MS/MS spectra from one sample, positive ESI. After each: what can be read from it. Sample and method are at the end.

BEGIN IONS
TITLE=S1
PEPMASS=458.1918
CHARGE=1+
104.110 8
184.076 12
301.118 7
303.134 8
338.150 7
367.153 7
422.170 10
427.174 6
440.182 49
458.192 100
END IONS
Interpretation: Ion formula probably C23H28N3O7+. Estimated probability 0.81. It comes off at 5.3 min.
Peaks: 184.076 C12H10NO+; 301.118 C16H17N2O4+; 303.134 C16H19N2O4+; 338.150 C19H20N3O3+; 367.153 C20H21N3O4+•; 422.170 C23H24N3O5+; 427.174 C22H25N3O6+•; 440.182 C23H26N3O6+; 458.192 C23H28N3O7+ (precursor)

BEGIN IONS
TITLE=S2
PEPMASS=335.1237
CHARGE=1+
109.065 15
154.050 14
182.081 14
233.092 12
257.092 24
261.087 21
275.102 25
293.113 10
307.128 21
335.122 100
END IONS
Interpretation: The ion is C16H19N2O6+. Estimated probability 0.98. It comes off at 5.3 min.
Peaks: 109.065 C7H9O+; 154.050 C7H8NO3+; 182.081 C9H12NO3+; 233.092 C12H13N2O3+; 257.092 C14H13N2O3+; 261.087 C13H13N2O4+; 275.102 C14H15N2O4+; 293.113 C14H17N2O5+; 307.128 C15H19N2O5+; 335.122 C16H19N2O6+ (precursor)

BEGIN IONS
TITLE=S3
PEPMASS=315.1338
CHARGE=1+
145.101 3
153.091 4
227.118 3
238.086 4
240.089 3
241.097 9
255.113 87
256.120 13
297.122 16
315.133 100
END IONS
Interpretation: Likely formula C17H18N2O4 ([M+H]+, ion C17H19N2O4+). Estimated probability 0.99. It comes off at 5.4 min.
Possible structures for C17H18N2O4 [M+H]+ (probability): DMCM, CCc1c(C(=O)OC)ncc2[nH]c3cc(OC)c(OC)cc3c12: 0.14; other: 0.86
Peaks: 153.091 C9H13O2+; 238.086 C15H12NO2+; 241.097 C14H13N2O2+; 255.113 C15H15N2O2+; 256.120 C15H16N2O2+•; 315.133 C17H19N2O4+ (precursor)

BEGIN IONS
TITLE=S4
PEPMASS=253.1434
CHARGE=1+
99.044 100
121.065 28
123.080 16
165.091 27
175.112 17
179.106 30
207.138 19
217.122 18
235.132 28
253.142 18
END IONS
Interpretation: Likely formula C14H20O4 ([M+H]+, ion C14H21O4+). Estimated probability 0.72. It comes off at 5.3 min.
Peaks: 99.044 C5H7O2+; 121.065 C8H9O+; 165.091 C10H13O2+; 175.112 C12H15O+; 179.106 C11H15O2+; 207.138 C13H19O2+; 217.122 C14H17O2+; 235.132 C14H19O3+; 253.142 C14H21O4+ (precursor)

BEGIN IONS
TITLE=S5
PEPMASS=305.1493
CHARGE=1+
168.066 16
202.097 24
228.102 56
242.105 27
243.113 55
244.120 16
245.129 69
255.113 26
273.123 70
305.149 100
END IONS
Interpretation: Likely formula C16H20N2O4 ([M+H]+, ion C16H21N2O4+). Estimated probability 0.83. It comes off at 5.3 min.
Peaks: 168.066 C8H10NO3+; 228.102 C14H14NO2+; 242.105 C14H14N2O2+•; 243.113 C14H15N2O2+; 244.120 C14H16N2O2+•; 245.129 C14H17N2O2+; 255.113 C15H15N2O2+; 273.123 C15H17N2O3+; 305.149 C16H21N2O4+ (precursor)

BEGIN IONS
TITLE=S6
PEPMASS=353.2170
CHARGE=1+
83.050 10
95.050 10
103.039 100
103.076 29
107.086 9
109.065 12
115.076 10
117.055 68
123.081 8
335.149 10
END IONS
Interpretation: Likely formula C16H32O8 ([M+H]+, ion C16H33O8+). Estimated probability 0.96. It comes off at 5.3 min.
Peaks: 83.050 C5H7O+; 95.050 C6H7O+; 103.039 C4H7O3+; 103.076 C5H11O2+; 107.086 C8H11+; 109.065 C7H9O+; 115.076 C6H11O2+; 117.055 C5H9O3+

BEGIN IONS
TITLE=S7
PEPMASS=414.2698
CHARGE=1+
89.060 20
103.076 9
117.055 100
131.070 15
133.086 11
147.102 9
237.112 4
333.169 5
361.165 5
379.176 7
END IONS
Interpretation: Likely formula C18H36O9 ([M+NH4]+, ion C18H40NO9+). Estimated probability 0.92. It comes off at 5.3 min.
Possible structures for C18H36O9 [M+NH4]+ (probability): COC(=O)COCCOCCOCCOCCOCCOCCOC(C)C: 0.19; CCOCCOCCOCCOCCOCCOCCOCCC(=O)OC: 0.08; other: 0.73
Peaks: 89.060 C4H9O2+; 103.076 C5H11O2+; 117.055 C5H9O3+; 131.070 C6H11O3+; 147.102 C7H15O3+

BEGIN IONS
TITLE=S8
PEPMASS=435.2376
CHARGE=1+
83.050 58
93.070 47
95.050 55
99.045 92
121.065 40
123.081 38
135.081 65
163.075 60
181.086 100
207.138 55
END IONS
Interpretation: The ion is C24H35O7+. Estimated probability 0.99. It comes off at 5.3 min.
Peaks: 83.050 C5H7O+; 93.070 C7H9+; 95.050 C6H7O+; 99.045 C5H7O2+; 121.065 C8H9O+; 163.075 C10H11O2+; 181.086 C10H13O3+; 207.138 C13H19O2+

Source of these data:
Study organism: Bacillariophyta
Acquired on: Q Exactive
Preparation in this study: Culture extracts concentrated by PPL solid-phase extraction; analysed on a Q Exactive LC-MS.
Extract: PPL solid-phase extraction
Study: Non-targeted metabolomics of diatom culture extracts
